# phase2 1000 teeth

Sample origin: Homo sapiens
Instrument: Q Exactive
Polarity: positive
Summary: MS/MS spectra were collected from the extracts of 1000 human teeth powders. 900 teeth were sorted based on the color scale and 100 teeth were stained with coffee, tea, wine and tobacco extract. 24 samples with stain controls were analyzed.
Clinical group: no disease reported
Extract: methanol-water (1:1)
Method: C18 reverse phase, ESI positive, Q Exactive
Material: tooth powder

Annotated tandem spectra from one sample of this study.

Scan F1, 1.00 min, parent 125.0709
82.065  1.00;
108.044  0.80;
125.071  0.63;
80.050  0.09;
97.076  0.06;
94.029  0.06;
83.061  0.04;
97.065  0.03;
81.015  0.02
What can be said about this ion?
Likely formula C6H8N2O ([M+H]+, ion C6H9N2O+). Confidence 0.93.
Assigned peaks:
- 80.050: C5H6N+
- 82.065: C5H8N+
- 83.061: C4H7N2+
- 94.029: C5H4NO+
- 97.076: C5H9N2+
- 108.044: C6H6NO+
- 125.071: precursor

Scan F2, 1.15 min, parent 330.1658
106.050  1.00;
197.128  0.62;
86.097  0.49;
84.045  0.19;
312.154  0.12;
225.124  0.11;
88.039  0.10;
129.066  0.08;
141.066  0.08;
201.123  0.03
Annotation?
The ion is C14H24N3O6+. Likely class: Carboxylic acids and derivatives. Confidence 1.00.
Structure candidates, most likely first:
- 0.12 Glu-Leu-Ser, CC(C)CC(NC(=O)C(N)CCC(=O)O)C(=O)NC(CO)C(=O)O as [M+H-H2O]+
- 0.07 CC(C)CC(NC(=O)C1CCC(=O)N1)C(=O)NC(CO)C(=O)O as [M+H]+ (in silico)
- 0.04 Glu-Ile-Ser, CCC(C)C(NC(=O)C(N)CCC(=O)O)C(=O)NC(CO)C(=O)O as [M+H-H2O]+
- 0.77 not listed
Assigned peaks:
- 84.045: C4H6NO+
- 86.097: C5H12N+
- 88.039: C3H6NO2+
- 106.050: C3H8NO3+
- 129.066: C5H9N2O2+
- 141.066: C6H9N2O2+
- 197.128: C10H17N2O2+
- 225.124: C11H17N2O3+
- 312.154: C14H22N3O5+

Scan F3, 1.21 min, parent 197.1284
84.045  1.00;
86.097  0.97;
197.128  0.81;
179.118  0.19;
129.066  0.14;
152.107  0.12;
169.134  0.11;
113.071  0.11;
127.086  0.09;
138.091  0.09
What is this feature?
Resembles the [M+H]+ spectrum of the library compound (C=CC=CC(=O)NCCCCCN, m/z 183.1492); the precursor differs by +O -H2. So [M+H]+ of C10H16N2O2. The formula is firmer than the structure. Co-elutes with F2, which gives this ion as a fragment: possibly formed in the source.
Assigned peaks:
- 84.045: C4H6NO+
- 86.097: C5H12N+
- 113.071: C5H9N2O+
- 127.086: C6H11N2O+
- 138.091: C8H12NO+
- 152.107: C9H14NO+
- 169.134: C9H17N2O+
- 179.118: C10H15N2O+
- 197.128: precursor

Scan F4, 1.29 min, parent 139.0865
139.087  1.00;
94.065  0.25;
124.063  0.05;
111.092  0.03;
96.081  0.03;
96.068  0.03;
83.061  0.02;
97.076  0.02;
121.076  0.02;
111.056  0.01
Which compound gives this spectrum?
The ion is C7H11N2O+. Confidence 1.00.
Assigned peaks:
- 83.061: C4H7N2+
- 94.065: C6H8N+
- 96.081: C6H10N+
- 97.076: C5H9N2+
- 111.056: C5H7N2O+
- 111.092: C6H11N2+
- 121.076: C7H9N2+
- 124.063: C6H8N2O+•
- 139.087: precursor

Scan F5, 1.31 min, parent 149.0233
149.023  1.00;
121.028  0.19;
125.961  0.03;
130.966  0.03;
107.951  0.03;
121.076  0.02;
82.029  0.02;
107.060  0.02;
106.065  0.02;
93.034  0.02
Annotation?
The ion is C8H5O3+. Confidence 0.99.
Assigned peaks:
- 93.034: C6H5O+
- 121.028: C7H5O2+
- 149.023: precursor

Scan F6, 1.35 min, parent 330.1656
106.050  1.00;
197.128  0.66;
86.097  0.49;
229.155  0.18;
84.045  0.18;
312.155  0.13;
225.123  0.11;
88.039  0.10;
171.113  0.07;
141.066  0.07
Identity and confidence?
The ion is C14H24N3O6+. Likely class: Carboxylic acids and derivatives. Confidence 1.00.
Structure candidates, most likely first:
- 0.12 Glu-Leu-Ser, CC(C)CC(NC(=O)C(N)CCC(=O)O)C(=O)NC(CO)C(=O)O as [M+H-H2O]+
- 0.07 CC(C)CC(NC(=O)C1CCC(=O)N1)C(=O)NC(CO)C(=O)O as [M+H]+ (in silico)
- 0.04 Glu-Ile-Ser, CCC(C)C(NC(=O)C(N)CCC(=O)O)C(=O)NC(CO)C(=O)O as [M+H-H2O]+
- 0.77 not listed
Assigned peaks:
- 84.045: C4H6NO+
- 86.097: C5H12N+
- 88.039: C3H6NO2+
- 106.050: C3H8NO3+
- 141.066: C6H9N2O2+
- 171.113: C8H15N2O2+
- 197.128: C10H17N2O2+
- 225.123: C11H17N2O3+
- 229.155: C11H21N2O3+
- 312.155: C14H22N3O5+

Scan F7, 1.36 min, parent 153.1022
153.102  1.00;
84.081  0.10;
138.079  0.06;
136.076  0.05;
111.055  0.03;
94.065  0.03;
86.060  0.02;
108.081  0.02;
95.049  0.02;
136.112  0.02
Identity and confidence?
Likely formula C8H12N2O ([M+H]+, ion C8H13N2O+). Confidence 0.94.
Assigned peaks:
- 84.081: C5H10N+
- 86.060: C4H8NO+
- 94.065: C6H8N+
- 95.049: C6H7O+
- 108.081: C7H10N+
- 111.055: C5H7N2O+
- 136.076: C8H10NO+
- 138.079: C7H10N2O+•
- 153.102: precursor

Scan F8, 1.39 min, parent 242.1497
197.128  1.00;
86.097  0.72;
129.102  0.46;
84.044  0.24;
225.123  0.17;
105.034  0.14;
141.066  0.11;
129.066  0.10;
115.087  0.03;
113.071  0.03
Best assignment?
The ion is C11H20N3O3+. Confidence 1.00.
Structure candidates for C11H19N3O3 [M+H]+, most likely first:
- 0.30 CC(C)CC1NC(=O)C(CCC(N)=O)NC1=O
- 0.06 CC(C)CC(NC(=O)C1CCC(=O)N1)C(N)=O
- 0.03 CC(C)CC(N)C(=O)NC(=O)C1CCC(=O)N1 (in silico)
- 0.61 not listed
Assigned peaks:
- 84.044: C4H6NO+
- 86.097: C5H12N+
- 105.034: C7H5O+
- 129.066: C5H9N2O2+
- 129.102: C6H13N2O+
- 141.066: C6H9N2O2+
- 197.128: C10H17N2O2+
- 225.123: C11H17N2O3+
